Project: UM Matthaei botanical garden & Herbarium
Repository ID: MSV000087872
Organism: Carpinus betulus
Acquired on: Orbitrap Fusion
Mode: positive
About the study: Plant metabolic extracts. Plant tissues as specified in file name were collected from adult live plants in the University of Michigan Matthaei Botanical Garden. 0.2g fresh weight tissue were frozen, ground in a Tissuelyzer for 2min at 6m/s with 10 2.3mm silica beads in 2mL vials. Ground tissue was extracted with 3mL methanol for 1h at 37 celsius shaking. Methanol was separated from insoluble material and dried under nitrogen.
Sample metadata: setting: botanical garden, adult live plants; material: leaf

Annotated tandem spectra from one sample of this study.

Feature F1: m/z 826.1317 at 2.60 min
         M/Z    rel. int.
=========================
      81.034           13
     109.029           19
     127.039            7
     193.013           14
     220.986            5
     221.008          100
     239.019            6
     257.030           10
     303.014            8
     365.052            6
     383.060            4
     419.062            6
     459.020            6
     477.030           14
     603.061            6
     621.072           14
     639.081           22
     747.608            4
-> C33H32NO24+; most likely C33H28O24 as [M+NH4]+. No structure assigned. Likely class: Tannins.
Structure candidates for C33H28O24 [M+NH4]+, most likely first: O=C(OC1OC(CO)C2OC(=O)C34CC(=O)C(O)(OC35C(=O)OC3C(O)COC35O)C3(O)Oc5c(O)c(O)cc(c5C34)C(=O)OC1C2O)c1cc(O)c(O)c(O)c1 12%; other 88%
Peak assignments: 81.034 C5H5O+; 109.029 C6H5O2+; 193.013 C9H5O5+; 239.019 C10H7O7+; 257.030 C10H9O8+; 365.052 C16H13O10+; 383.060 C16H15O11+; 419.062 C19H15O11+; 459.020 C20H11O13+; 477.030 C20H13O14+; 603.061 C26H19O17+; 621.072 C26H21O18+; 639.081 C26H23O19+ (loss of C7H9NO5)

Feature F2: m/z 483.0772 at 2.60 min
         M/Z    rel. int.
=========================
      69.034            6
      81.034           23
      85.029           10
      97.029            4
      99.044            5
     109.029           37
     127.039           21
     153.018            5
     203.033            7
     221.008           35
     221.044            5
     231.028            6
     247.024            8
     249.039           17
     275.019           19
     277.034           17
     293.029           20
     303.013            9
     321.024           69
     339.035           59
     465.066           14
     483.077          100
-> Composition C20H19O14+; not identified further.
Peak assignments: 69.034 C4H5O+; 81.034 C5H5O+; 85.029 C4H5O2+; 97.029 C5H5O2+; 99.044 C5H7O2+; 109.029 C6H5O2+; 153.018 C7H5O4+; 203.033 C11H7O4+; 221.044 C11H9O5+; 231.028 C12H7O5+; 247.024 C12H7O6+; 249.039 C12H9O6+; 275.019 C13H7O7+; 277.034 C13H9O7+; 293.029 C13H9O8+ (loss of C7H10O6); 321.024 C14H9O9+ (loss of C6H10O5); 339.035 C14H11O10+ (loss of C6H8O4); 465.066 C20H17O13+ (loss of H2O); 483.077 C20H19O14+ (precursor)

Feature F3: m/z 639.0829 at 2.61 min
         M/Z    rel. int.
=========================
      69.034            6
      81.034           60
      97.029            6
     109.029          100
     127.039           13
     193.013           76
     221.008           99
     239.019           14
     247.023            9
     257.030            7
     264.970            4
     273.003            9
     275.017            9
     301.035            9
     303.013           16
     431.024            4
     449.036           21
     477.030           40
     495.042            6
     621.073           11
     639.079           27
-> Formula only (level 4): ion C26H23O19+; adduct uncertain. Co-elutes with F1, which gives this ion as a fragment: possibly formed in the source.
Peak assignments: 69.034 C4H5O+; 81.034 C5H5O+; 97.029 C5H5O2+; 109.029 C6H5O2+; 193.013 C9H5O5+; 239.019 C10H7O7+; 247.023 C12H7O6+; 257.030 C10H9O8+; 275.017 C13H7O7+; 301.035 C15H9O7+; 431.024 C19H11O12+; 449.036 C19H13O13+ (loss of C7H10O6); 477.030 C20H13O14+ (loss of C6H10O5); 495.042 C20H15O15+ (loss of C6H8O4); 621.073 C26H21O18+ (loss of H2O); 639.079 C26H23O19+ (precursor)

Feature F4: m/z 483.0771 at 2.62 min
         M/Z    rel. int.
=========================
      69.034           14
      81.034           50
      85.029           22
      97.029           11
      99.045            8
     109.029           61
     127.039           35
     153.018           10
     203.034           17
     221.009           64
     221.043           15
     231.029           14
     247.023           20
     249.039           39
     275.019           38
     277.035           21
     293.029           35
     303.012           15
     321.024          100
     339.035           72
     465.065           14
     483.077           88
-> Composition C20H19O14+; not identified further.
Peak assignments: 69.034 C4H5O+; 81.034 C5H5O+; 85.029 C4H5O2+; 97.029 C5H5O2+; 99.045 C5H7O2+; 109.029 C6H5O2+; 153.018 C7H5O4+; 203.034 C11H7O4+; 231.029 C12H7O5+; 247.023 C12H7O6+; 249.039 C12H9O6+; 275.019 C13H7O7+; 277.035 C13H9O7+; 293.029 C13H9O8+ (loss of C7H10O6); 321.024 C14H9O9+ (loss of C6H10O5); 339.035 C14H11O10+ (loss of C6H8O4); 465.065 C20H17O13+ (loss of H2O); 483.077 C20H19O14+ (precursor)

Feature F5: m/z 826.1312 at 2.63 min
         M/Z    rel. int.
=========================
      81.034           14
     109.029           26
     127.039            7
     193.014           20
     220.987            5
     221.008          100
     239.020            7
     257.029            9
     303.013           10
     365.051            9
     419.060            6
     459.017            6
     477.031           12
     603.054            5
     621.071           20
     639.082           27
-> C33H32NO24+; most likely C33H28O24 as [M+NH4]+. No structure assigned. Likely class: Tannins.
Structure candidates for C33H28O24 [M+NH4]+, most likely first: O=C(OC1OC(CO)C2OC(=O)C34CC(=O)C(O)(OC35C(=O)OC3C(O)COC35O)C3(O)Oc5c(O)c(O)cc(c5C34)C(=O)OC1C2O)c1cc(O)c(O)c(O)c1 12%; other 88%
Peak assignments: 81.034 C5H5O+; 109.029 C6H5O2+; 193.014 C9H5O5+; 239.020 C10H7O7+; 257.029 C10H9O8+; 365.051 C16H13O10+; 419.060 C19H15O11+; 477.031 C20H13O14+; 621.071 C26H21O18+; 639.082 C26H23O19+ (loss of C7H9NO5)

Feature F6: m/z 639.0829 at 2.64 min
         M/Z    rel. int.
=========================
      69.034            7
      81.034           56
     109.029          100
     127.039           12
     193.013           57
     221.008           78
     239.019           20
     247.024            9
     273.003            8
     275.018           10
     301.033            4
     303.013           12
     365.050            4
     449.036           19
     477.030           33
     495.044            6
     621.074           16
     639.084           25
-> Precursor ion composition C26H23O19+; no structure assigned. May be an in-source fragment of F1.
Peak assignments: 69.034 C4H5O+; 81.034 C5H5O+; 109.029 C6H5O2+; 193.013 C9H5O5+; 239.019 C10H7O7+; 247.024 C12H7O6+; 275.018 C13H7O7+; 301.033 C15H9O7+; 365.050 C16H13O10+; 449.036 C19H13O13+ (loss of C7H10O6); 477.030 C20H13O14+ (loss of C6H10O5); 621.074 C26H21O18+ (loss of H2O); 639.084 C26H23O19+ (precursor)

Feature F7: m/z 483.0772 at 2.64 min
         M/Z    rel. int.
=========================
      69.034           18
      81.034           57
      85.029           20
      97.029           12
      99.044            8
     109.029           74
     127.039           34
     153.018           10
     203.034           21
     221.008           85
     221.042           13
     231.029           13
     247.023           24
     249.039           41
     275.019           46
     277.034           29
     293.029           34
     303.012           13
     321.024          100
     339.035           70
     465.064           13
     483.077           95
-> Composition C20H19O14+; not identified further.
Peak assignments: 69.034 C4H5O+; 81.034 C5H5O+; 85.029 C4H5O2+; 97.029 C5H5O2+; 99.044 C5H7O2+; 109.029 C6H5O2+; 153.018 C7H5O4+; 203.034 C11H7O4+; 231.029 C12H7O5+; 247.023 C12H7O6+; 249.039 C12H9O6+; 275.019 C13H7O7+; 277.034 C13H9O7+; 293.029 C13H9O8+ (loss of C7H10O6); 321.024 C14H9O9+ (loss of C6H10O5); 339.035 C14H11O10+ (loss of C6H8O4); 483.077 C20H19O14+ (precursor)

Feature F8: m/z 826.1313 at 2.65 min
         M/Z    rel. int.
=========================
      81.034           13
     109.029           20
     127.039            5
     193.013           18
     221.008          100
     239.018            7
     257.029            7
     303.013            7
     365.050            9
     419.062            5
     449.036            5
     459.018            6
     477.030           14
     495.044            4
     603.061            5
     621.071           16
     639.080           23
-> C33H32NO24+; most likely C33H28O24 as [M+NH4]+. No structure assigned. Likely class: Tannins.
Structure candidates for C33H28O24 [M+NH4]+, most likely first: O=C(OC1OC(CO)C2OC(=O)C34CC(=O)C(O)(OC35C(=O)OC3C(O)COC35O)C3(O)Oc5c(O)c(O)cc(c5C34)C(=O)OC1C2O)c1cc(O)c(O)c(O)c1 12%; other 88%
Peak assignments: 81.034 C5H5O+; 109.029 C6H5O2+; 193.013 C9H5O5+; 239.018 C10H7O7+; 257.029 C10H9O8+; 365.050 C16H13O10+; 419.062 C19H15O11+; 449.036 C19H13O13+; 459.018 C20H11O13+; 477.030 C20H13O14+; 603.061 C26H19O17+; 621.071 C26H21O18+; 639.080 C26H23O19+ (loss of C7H9NO5)

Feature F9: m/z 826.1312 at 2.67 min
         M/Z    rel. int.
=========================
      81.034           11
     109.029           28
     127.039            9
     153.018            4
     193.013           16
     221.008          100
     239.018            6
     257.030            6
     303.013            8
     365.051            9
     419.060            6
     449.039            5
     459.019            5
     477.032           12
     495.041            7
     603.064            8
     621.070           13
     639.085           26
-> C33H32NO24+; most likely C33H28O24 as [M+NH4]+. No structure assigned. Likely class: Tannins.
Structure candidates for C33H28O24 [M+NH4]+, most likely first: O=C(OC1OC(CO)C2OC(=O)C34CC(=O)C(O)(OC35C(=O)OC3C(O)COC35O)C3(O)Oc5c(O)c(O)cc(c5C34)C(=O)OC1C2O)c1cc(O)c(O)c(O)c1 12%; other 88%
Peak assignments: 81.034 C5H5O+; 109.029 C6H5O2+; 153.018 C7H5O4+; 193.013 C9H5O5+; 239.018 C10H7O7+; 257.030 C10H9O8+; 365.051 C16H13O10+; 419.060 C19H15O11+; 459.019 C20H11O13+; 477.032 C20H13O14+; 495.041 C20H15O15+; 603.064 C26H19O17+; 621.070 C26H21O18+; 639.085 C26H23O19+ (loss of C7H9NO5)

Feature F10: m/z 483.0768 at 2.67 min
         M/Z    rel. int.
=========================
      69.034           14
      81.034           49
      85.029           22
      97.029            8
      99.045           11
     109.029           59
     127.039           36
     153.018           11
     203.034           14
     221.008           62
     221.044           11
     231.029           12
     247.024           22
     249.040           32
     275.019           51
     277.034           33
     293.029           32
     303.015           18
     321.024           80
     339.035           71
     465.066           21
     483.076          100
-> Composition C20H19O14+; not identified further.
Peak assignments: 69.034 C4H5O+; 81.034 C5H5O+; 85.029 C4H5O2+; 97.029 C5H5O2+; 99.045 C5H7O2+; 109.029 C6H5O2+; 153.018 C7H5O4+; 203.034 C11H7O4+; 221.044 C11H9O5+; 231.029 C12H7O5+; 247.024 C12H7O6+; 249.040 C12H9O6+; 275.019 C13H7O7+; 277.034 C13H9O7+; 293.029 C13H9O8+ (loss of C7H10O6); 321.024 C14H9O9+ (loss of C6H10O5); 339.035 C14H11O10+ (loss of C6H8O4); 465.066 C20H17O13+ (loss of H2O); 483.076 C20H19O14+ (precursor)

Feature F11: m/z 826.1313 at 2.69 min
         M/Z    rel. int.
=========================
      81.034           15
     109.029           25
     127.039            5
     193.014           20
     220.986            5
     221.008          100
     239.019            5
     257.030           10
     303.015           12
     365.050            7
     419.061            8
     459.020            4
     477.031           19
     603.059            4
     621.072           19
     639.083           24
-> C33H32NO24+; most likely C33H28O24 as [M+NH4]+. No structure assigned. Likely class: Tannins.
Structure candidates for C33H28O24 [M+NH4]+, most likely first: O=C(OC1OC(CO)C2OC(=O)C34CC(=O)C(O)(OC35C(=O)OC3C(O)COC35O)C3(O)Oc5c(O)c(O)cc(c5C34)C(=O)OC1C2O)c1cc(O)c(O)c(O)c1 12%; other 88%
Peak assignments: 81.034 C5H5O+; 109.029 C6H5O2+; 193.014 C9H5O5+; 239.019 C10H7O7+; 257.030 C10H9O8+; 365.050 C16H13O10+; 419.061 C19H15O11+; 459.020 C20H11O13+; 477.031 C20H13O14+; 621.072 C26H21O18+; 639.083 C26H23O19+ (loss of C7H9NO5)

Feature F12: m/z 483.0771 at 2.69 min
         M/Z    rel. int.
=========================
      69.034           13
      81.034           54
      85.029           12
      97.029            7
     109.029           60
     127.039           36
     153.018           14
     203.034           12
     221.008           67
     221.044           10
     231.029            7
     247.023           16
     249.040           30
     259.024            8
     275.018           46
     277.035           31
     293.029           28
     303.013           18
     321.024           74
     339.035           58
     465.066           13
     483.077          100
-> Composition C20H19O14+; not identified further.
Peak assignments: 69.034 C4H5O+; 81.034 C5H5O+; 85.029 C4H5O2+; 97.029 C5H5O2+; 109.029 C6H5O2+; 153.018 C7H5O4+; 203.034 C11H7O4+; 221.044 C11H9O5+; 231.029 C12H7O5+; 247.023 C12H7O6+; 249.040 C12H9O6+; 259.024 C13H7O6+; 275.018 C13H7O7+; 277.035 C13H9O7+; 293.029 C13H9O8+ (loss of C7H10O6); 321.024 C14H9O9+ (loss of C6H10O5); 339.035 C14H11O10+ (loss of C6H8O4); 465.066 C20H17O13+ (loss of H2O); 483.077 C20H19O14+ (precursor)

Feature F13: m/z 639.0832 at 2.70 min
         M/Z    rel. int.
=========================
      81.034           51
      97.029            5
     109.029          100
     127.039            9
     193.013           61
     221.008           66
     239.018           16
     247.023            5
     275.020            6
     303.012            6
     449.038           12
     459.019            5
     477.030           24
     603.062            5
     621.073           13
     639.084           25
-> The ion is best explained as C20H25F2O21+.
Peak assignments: 193.013 C9H5O5+; 239.018 C10H7O7+; 247.023 C12H7O6+; 449.038 C13H15F2O15+ (loss of C7H10O6); 459.019 C17H12FO14+ (loss of C3H13FO7); 603.062 C20H21F2O19+ (loss of 2 H2O); 621.073 C20H23F2O20+ (loss of H2O); 639.084 C20H25F2O21+ (precursor)

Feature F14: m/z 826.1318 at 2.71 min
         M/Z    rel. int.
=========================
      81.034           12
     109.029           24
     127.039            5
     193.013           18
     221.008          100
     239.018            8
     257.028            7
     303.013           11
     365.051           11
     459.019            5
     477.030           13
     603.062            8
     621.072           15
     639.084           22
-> C33H32NO24+; most likely C33H28O24 as [M+NH4]+. No structure assigned. Likely class: Tannins.
Structure candidates for C33H28O24 [M+NH4]+, most likely first: O=C(OC1OC(CO)C2OC(=O)C34CC(=O)C(O)(OC35C(=O)OC3C(O)COC35O)C3(O)Oc5c(O)c(O)cc(c5C34)C(=O)OC1C2O)c1cc(O)c(O)c(O)c1 12%; other 88%
Peak assignments: 81.034 C5H5O+; 109.029 C6H5O2+; 193.013 C9H5O5+; 239.018 C10H7O7+; 257.028 C10H9O8+; 365.051 C16H13O10+; 459.019 C20H11O13+; 477.030 C20H13O14+; 603.062 C26H19O17+; 621.072 C26H21O18+; 639.084 C26H23O19+ (loss of C7H9NO5)

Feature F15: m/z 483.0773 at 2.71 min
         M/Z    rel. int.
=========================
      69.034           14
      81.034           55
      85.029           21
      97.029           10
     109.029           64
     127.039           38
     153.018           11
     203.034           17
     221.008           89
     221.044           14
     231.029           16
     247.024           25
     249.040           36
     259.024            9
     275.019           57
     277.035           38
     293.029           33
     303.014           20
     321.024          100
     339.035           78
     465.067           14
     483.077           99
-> Composition C20H19O14+; not identified further.
Peak assignments: 69.034 C4H5O+; 81.034 C5H5O+; 85.029 C4H5O2+; 97.029 C5H5O2+; 109.029 C6H5O2+; 153.018 C7H5O4+; 203.034 C11H7O4+; 221.044 C11H9O5+; 231.029 C12H7O5+; 247.024 C12H7O6+; 249.040 C12H9O6+; 259.024 C13H7O6+; 275.019 C13H7O7+; 277.035 C13H9O7+; 293.029 C13H9O8+ (loss of C7H10O6); 321.024 C14H9O9+ (loss of C6H10O5); 339.035 C14H11O10+ (loss of C6H8O4); 465.067 C20H17O13+ (loss of H2O); 483.077 C20H19O14+ (precursor)

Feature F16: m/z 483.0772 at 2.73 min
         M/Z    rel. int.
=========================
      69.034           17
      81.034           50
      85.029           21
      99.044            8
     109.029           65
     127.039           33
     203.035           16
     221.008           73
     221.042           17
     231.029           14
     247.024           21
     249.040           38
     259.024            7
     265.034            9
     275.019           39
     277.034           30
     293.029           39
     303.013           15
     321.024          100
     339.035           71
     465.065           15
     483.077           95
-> Composition C20H19O14+; not identified further.
Peak assignments: 69.034 C4H5O+; 81.034 C5H5O+; 85.029 C4H5O2+; 99.044 C5H7O2+; 109.029 C6H5O2+; 203.035 C11H7O4+; 231.029 C12H7O5+; 247.024 C12H7O6+; 249.040 C12H9O6+; 259.024 C13H7O6+; 265.034 C12H9O7+; 275.019 C13H7O7+; 277.034 C13H9O7+; 293.029 C13H9O8+ (loss of C7H10O6); 321.024 C14H9O9+ (loss of C6H10O5); 339.035 C14H11O10+ (loss of C6H8O4); 465.065 C20H17O13+ (loss of H2O); 483.077 C20H19O14+ (precursor)

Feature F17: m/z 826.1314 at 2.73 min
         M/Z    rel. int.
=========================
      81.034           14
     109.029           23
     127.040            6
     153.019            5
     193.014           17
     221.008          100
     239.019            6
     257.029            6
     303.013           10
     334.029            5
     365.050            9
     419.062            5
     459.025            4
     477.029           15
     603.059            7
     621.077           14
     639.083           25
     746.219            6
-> C33H32NO24+; most likely C33H28O24 as [M+NH4]+. No structure assigned. Likely class: Tannins.
Structure candidates for C33H28O24 [M+NH4]+, most likely first: O=C(OC1OC(CO)C2OC(=O)C34CC(=O)C(O)(OC35C(=O)OC3C(O)COC35O)C3(O)Oc5c(O)c(O)cc(c5C34)C(=O)OC1C2O)c1cc(O)c(O)c(O)c1 12%; other 88%
Peak assignments: 81.034 C5H5O+; 109.029 C6H5O2+; 153.019 C7H5O4+; 193.014 C9H5O5+; 239.019 C10H7O7+; 257.029 C10H9O8+; 365.050 C16H13O10+; 419.062 C19H15O11+; 459.025 C13H15O18+; 477.029 C20H13O14+; 603.059 C26H19O17+; 621.077 C19H25O23+; 639.083 C26H23O19+ (loss of C7H9NO5)

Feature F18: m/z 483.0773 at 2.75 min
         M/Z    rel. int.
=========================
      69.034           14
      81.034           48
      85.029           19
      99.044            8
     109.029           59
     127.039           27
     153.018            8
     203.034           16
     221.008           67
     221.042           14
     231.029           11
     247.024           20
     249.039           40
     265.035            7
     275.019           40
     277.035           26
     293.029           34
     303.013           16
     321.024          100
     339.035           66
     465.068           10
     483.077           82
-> Composition C20H19O14+; not identified further.
Peak assignments: 69.034 C4H5O+; 81.034 C5H5O+; 85.029 C4H5O2+; 99.044 C5H7O2+; 109.029 C6H5O2+; 153.018 C7H5O4+; 203.034 C11H7O4+; 231.029 C12H7O5+; 247.024 C12H7O6+; 249.039 C12H9O6+; 265.035 C12H9O7+; 275.019 C13H7O7+; 277.035 C13H9O7+; 293.029 C13H9O8+ (loss of C7H10O6); 321.024 C14H9O9+ (loss of C6H10O5); 339.035 C14H11O10+ (loss of C6H8O4); 465.068 C20H17O13+ (loss of H2O); 483.077 C20H19O14+ (precursor)

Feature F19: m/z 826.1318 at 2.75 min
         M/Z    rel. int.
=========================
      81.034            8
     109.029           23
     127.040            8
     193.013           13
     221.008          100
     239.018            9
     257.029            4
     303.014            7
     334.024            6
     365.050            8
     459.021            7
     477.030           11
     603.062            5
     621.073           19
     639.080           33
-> C33H32NO24+; most likely C33H28O24 as [M+NH4]+. No structure assigned. Likely class: Tannins.
Structure candidates for C33H28O24 [M+NH4]+, most likely first: O=C(OC1OC(CO)C2OC(=O)C34CC(=O)C(O)(OC35C(=O)OC3C(O)COC35O)C3(O)Oc5c(O)c(O)cc(c5C34)C(=O)OC1C2O)c1cc(O)c(O)c(O)c1 12%; other 88%
Peak assignments: 81.034 C5H5O+; 109.029 C6H5O2+; 193.013 C9H5O5+; 239.018 C10H7O7+; 257.029 C10H9O8+; 334.024 C7H12NO14+; 365.050 C16H13O10+; 459.021 C20H11O13+; 477.030 C20H13O14+; 603.062 C26H19O17+; 621.073 C26H21O18+; 639.080 C26H23O19+ (loss of C7H9NO5)

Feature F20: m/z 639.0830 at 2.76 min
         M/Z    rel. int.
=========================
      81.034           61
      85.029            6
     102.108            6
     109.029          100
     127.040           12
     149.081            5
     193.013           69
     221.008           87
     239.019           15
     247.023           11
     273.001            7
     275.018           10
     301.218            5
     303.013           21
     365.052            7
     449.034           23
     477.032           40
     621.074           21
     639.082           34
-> Precursor ion composition C26H23O19+; no structure assigned. Co-elutes with F14, which gives this ion as a fragment: possibly formed in the source.
Peak assignments: 81.034 C5H5O+; 85.029 C4H5O2+; 109.029 C6H5O2+; 149.081 C6H13O4+; 193.013 C9H5O5+; 239.019 C10H7O7+; 247.023 C12H7O6+; 275.018 C13H7O7+; 365.052 C16H13O10+; 449.034 C19H13O13+ (loss of C7H10O6); 477.032 C20H13O14+ (loss of C6H10O5); 621.074 C26H21O18+ (loss of H2O); 639.082 C26H23O19+ (precursor)
